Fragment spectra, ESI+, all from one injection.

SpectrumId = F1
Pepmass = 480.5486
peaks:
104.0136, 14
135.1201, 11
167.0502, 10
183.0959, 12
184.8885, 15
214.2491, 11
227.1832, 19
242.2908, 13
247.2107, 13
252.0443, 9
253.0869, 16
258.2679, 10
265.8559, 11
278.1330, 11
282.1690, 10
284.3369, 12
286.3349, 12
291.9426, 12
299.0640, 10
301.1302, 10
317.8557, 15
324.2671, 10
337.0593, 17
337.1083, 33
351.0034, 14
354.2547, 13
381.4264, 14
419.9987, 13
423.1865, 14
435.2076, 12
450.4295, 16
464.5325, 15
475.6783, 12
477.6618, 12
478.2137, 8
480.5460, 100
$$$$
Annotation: Not annotated. Elutes at 565 s.

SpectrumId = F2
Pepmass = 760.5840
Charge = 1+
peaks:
86.0984, 13
101.9883, 12
118.9908, 12
126.0555, 9 C6H8NO2+
164.9298, 10
184.0743, 100
184.1116, 10 C13H14N+
187.8337, 10
193.0044, 12 C9H6O3P+
199.1644, 15
217.1222, 9 C14H17O2+
218.0899, 10
227.1087, 12
251.1209, 9
256.0878, 9
280.1528, 9 C15H22NO4+
287.1534, 12 C17H21NO3+•
362.0237, 10
403.1787, 11
420.3131, 10
425.8904, 11
448.3130, 11
449.0264, 10
458.9290, 12
481.6854, 9
492.9942, 11
495.0134, 11
496.2747, 10
516.2945, 10
542.3231, 12
542.4035, 9
566.2342, 12
581.2088, 9
595.7964, 11
671.2766, 10
758.5542, 19
$$$$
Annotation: Fragments are those of a phosphatidylcholine. Mass fits PC 34:1, C42H82NO8P, as [M+H]+. Elutes at 385 s.

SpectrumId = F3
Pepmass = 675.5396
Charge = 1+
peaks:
61.0595, 12
119.8553, 13
125.0019, 17
184.0733, 100
185.0783, 10
193.0760, 10
215.0881, 11
236.2397, 11
255.2294, 10
267.0697, 8
267.1273, 12
269.0453, 10
317.0979, 13
318.1324, 8
319.2574, 9
320.2206, 11 C19H30NO3+
321.0144, 11
326.2283, 9
343.1451, 9
344.2548, 9
349.2168, 18
357.2132, 13 C14H34N2O6P+
373.1943, 9
379.2866, 8
393.1115, 12
429.2873, 11
429.9900, 9
433.1865, 17
471.2623, 8
472.2338, 10
481.2270, 9
528.3104, 8
546.3129, 9
593.3577, 11
599.4941, 8 C34H68N2O4P+ loss of C3H8O2
640.1807, 9
$$$$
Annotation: Fragments are those of a sphingomyelin. Mass fits SM 32:1;O2, C37H75N2O6P, as [M+H]+. Only the total of carbons and double bonds is known. Elutes at 510 s.

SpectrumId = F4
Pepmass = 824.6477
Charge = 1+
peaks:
89.0581, 10
113.0578, 12
155.0418, 10
172.1111, 11 C12H14N+
177.1151, 10
184.0734, 100
184.8946, 16
226.9469, 12
246.0341, 11
305.9764, 10
484.9016, 11
522.7782, 10
524.3611, 12
546.3038, 10
566.7875, 10
623.3529, 10
682.2812, 11
682.5668, 15
688.9646, 11
689.0950, 11
695.4534, 11
707.3111, 13
751.3604, 10
754.5281, 14
754.6030, 13 C48H83O4P+•
756.5697, 14
768.4905, 11
768.6326, 10
800.4985, 11
819.5535, 10
820.6294, 11
821.9226, 10
822.5318, 13
822.6287, 27
822.6849, 27
824.6567, 26 C48H91NO7P+ precursor
$$$$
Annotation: ether phosphatidylcholine; PC O-40:4; C48H90NO7P; [M+H]+. Elutes at 561 s.

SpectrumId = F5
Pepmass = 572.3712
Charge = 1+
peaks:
91.0576, 10
104.1055, 14
124.9285, 6
124.9957, 5
158.0837, 6
171.0641, 6 C8H11O4+
176.0688, 6
184.0720, 100
184.1222, 6
185.0746, 10
203.1790, 7 C15H23+
218.0984, 5
243.2852, 6
262.0804, 6
268.0776, 8
282.0522, 8 C12H13NO5P+
322.2513, 5 C16H37NO3P+
325.0193, 5
337.1177, 8
339.2864, 10
341.2327, 6
389.2935, 6
402.2886, 5
423.2234, 6
443.2441, 6
445.2698, 7 C23H42O6P+ loss of C7H13NO
456.1390, 6
458.8901, 8
465.2313, 6
485.2542, 8
486.2679, 6
486.3293, 5
499.2189, 5
515.1472, 5
544.3259, 5
544.3696, 8
$$$$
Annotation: Level 3: LPC 22:4 | C30H54NO7P | [M+H]+. The chain is known only by its carbons and double bonds. Elutes at 417 s.

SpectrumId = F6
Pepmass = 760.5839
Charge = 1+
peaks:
86.0965, 8 C5H12N+
90.9761, 7
126.0038, 8
133.0829, 7
146.9907, 7
164.0016, 8
168.0589, 9
169.0396, 7
171.9623, 7
182.8539, 9
184.0727, 100
185.0764, 13
190.0166, 9
193.1339, 7
216.9238, 7
218.9183, 7
226.9490, 14
260.9617, 8
269.2148, 7
272.9689, 8
278.9360, 8
307.1102, 8
354.8874, 8
362.0232, 9
369.1308, 7
372.8908, 7
386.8655, 9
406.9630, 7
415.9266, 7
440.0566, 7
442.7672, 8
487.3425, 8
705.4771, 7
712.9894, 8
757.6254, 9
758.5791, 10
$$$$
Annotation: [M+H]+ of PC 34:1, C42H82NO8P (rule-based lipid annotation). Elutes at 639 s.

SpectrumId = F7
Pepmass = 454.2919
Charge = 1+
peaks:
85.1032, 7
94.9355, 7
95.0879, 16
98.9813, 3
139.1449, 8
155.0095, 5 C3H8O5P+
156.0135, 6
162.0270, 8
167.1350, 9
168.0460, 6
170.1943, 5
192.0029, 9
198.0519, 7 C5H13NO5P+
204.0527, 8
209.0782, 4
212.9592, 5
220.9672, 7
272.9196, 7
282.2392, 8
282.2834, 13
283.2928, 8
302.8195, 6
311.9330, 3
312.2561, 5
313.1631, 5
313.2709, 100
314.2777, 19
315.2773, 8
318.6927, 4
335.0915, 7
342.1845, 4
359.1547, 9
360.7271, 5
371.1693, 5
393.2296, 6
426.1730, 5
$$$$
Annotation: Fragments are those of a lysophosphatidylethanolamine. Mass fits LPE 16:0, C21H44NO7P, as [M+H]+. Elutes at 401 s.

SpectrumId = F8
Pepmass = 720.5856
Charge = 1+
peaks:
120.0838, 17
141.0673, 12 C4H14O3P+
142.0725, 16
155.1778, 13
173.0929, 15
176.0608, 17
178.0924, 15
184.0721, 100
185.0787, 14
203.1762, 19
243.1332, 12
263.9373, 12
282.2725, 10
286.0827, 14
292.9149, 12
335.8961, 13
347.2222, 13 C21H31O4+
351.2380, 16
363.8751, 11
369.1841, 12
376.9477, 13
399.1051, 11
407.3199, 11
412.2535, 14
434.6811, 11
438.1736, 14
479.9629, 15
533.3848, 11
536.3317, 11
538.8021, 11
542.2407, 11
575.4950, 12
577.4969, 20 C33H70O5P+ loss of C7H13NO2
608.9195, 12
633.0530, 12
720.5926, 10 C40H83NO7P+ precursor
$$$$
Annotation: [M+H]+ of PC O-32:0, C40H82NO7P (rule-based lipid annotation). Elutes at 465 s.

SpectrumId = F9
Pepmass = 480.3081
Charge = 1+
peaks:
81.0719, 9
95.0837, 7
96.0875, 6
97.0643, 17 C6H9O+
101.0967, 8 C6H13O+
109.1019, 18 C8H13+
111.1182, 10
118.0902, 7
121.1003, 8 C9H13+
123.1116, 11
125.0974, 16
135.1160, 9 C10H15+
135.1378, 7
137.1343, 7
149.1298, 9
151.1457, 9
155.1407, 7
167.1710, 7
173.1347, 7
177.1662, 11
178.1667, 7
179.1818, 7
184.0709, 7
200.0994, 7
205.1938, 7 C15H25+
225.0848, 7
247.2398, 20
283.8980, 7
308.2949, 22 C20H38NO+ loss of C3H9O6P
314.2157, 8
337.1091, 9
338.0966, 7
338.2721, 7
339.2890, 100 C21H39O3+ loss of C2H8NO4P
340.2912, 25
341.2935, 16
$$$$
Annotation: Ion formula C23H47NO7P+; adduct and structure open. Class: Glycerophospholipids. (p = 0.99). Elutes at 406 s.

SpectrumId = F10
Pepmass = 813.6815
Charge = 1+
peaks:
117.0664, 7 C4H9N2O2+
120.9677, 8 C2H2O4P+
125.0036, 9
167.0348, 13
173.0485, 7
180.0423, 8 C5H11NO4P+
184.0733, 100
185.0871, 10
185.1243, 7
186.0830, 14
207.9971, 32
238.9115, 7
249.1085, 9
252.2686, 7 C17H34N+
258.8754, 7
265.2567, 10
274.0948, 13
293.2825, 9 C20H37O+
339.2893, 7 C21H39O3+
346.1786, 8
365.2986, 8
391.9259, 9
396.8369, 9
486.2505, 8
508.8006, 10
514.2768, 7
605.5529, 8
627.5180, 7 C36H72N2O4P+ loss of C11H22O2
627.6580, 7
629.5446, 17
630.5462, 8
632.6314, 7 C42H82NO2+ loss of C5H12NO4P
687.7333, 9
725.5013, 7
795.4833, 9
795.6888, 7
$$$$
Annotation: sphingomyelin; SM 42:2;O2; C47H93N2O6P; [M+H]+. Only the total of carbons and double bonds is known. Elutes at 801 s.

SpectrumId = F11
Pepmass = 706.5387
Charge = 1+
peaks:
86.0965, 11 C5H12N+
97.0644, 6 C6H9O+
125.0018, 5
141.1689, 7
165.2106, 7
167.0863, 8 C13H11+
176.0610, 6
180.7820, 8
184.0735, 100
185.0766, 11
186.0776, 5
216.9229, 6
219.8724, 6
226.0044, 5
244.7417, 5
257.3106, 5
260.9458, 5
267.2972, 6
270.9136, 6
270.9922, 4
292.9253, 5
298.9542, 4
327.2273, 5 C15H36O5P+
328.2025, 5 C17H31NO3P+
328.9376, 5
329.1720, 5 C13H30O7P+
339.2861, 4
340.3039, 7
342.3318, 6
364.2546, 5
365.2607, 5
374.1012, 6
376.2112, 4
563.6068, 6
575.7625, 5
706.5330, 5 C38H77NO8P+ precursor
$$$$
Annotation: Lipid: PC 30:0 (C38H76NO8P, [M+H]+). Elutes at 477 s.

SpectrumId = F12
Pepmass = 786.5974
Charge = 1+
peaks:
86.0983, 6
86.9137, 4
104.1069, 6 C5H14NO+
104.1293, 5
120.0229, 4
146.9762, 4
156.8240, 5
176.1137, 6
184.0725, 100
185.0768, 4
186.0757, 5
247.2421, 4 C18H31+
302.1281, 4
313.1174, 5
343.1082, 4
352.3306, 4
362.1633, 4
396.9042, 5
491.0403, 5
495.2561, 4
504.3310, 5
506.4090, 4
512.3716, 5 C25H55NO7P+
544.3378, 8 C28H51NO7P+
544.3900, 5
545.3362, 8
595.1942, 5
596.2783, 4
602.3643, 4
603.5338, 9 C39H71O4+ loss of C5H14NO4P
604.2979, 4
605.5469, 18 C39H73O4+ loss of C5H12NO4P
613.0571, 4
642.1588, 4
670.2513, 4
786.6042, 10 C44H85NO8P+ precursor
$$$$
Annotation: PC 36:2, C44H84NO8P, [M+H]+; phosphatidylcholine by its class-specific fragments. Elutes at 418 s.

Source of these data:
Sample origin: Homo sapiens
Mass spectrometer: maXis
Study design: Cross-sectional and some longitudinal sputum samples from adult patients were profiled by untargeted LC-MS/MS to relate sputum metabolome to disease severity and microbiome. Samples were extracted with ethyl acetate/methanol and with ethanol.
Sample metadata: method: C18 reversed-phase, positive ESI, maXis qTOF; material: sputum
Project: Cross Sectional CF Sputum Samples
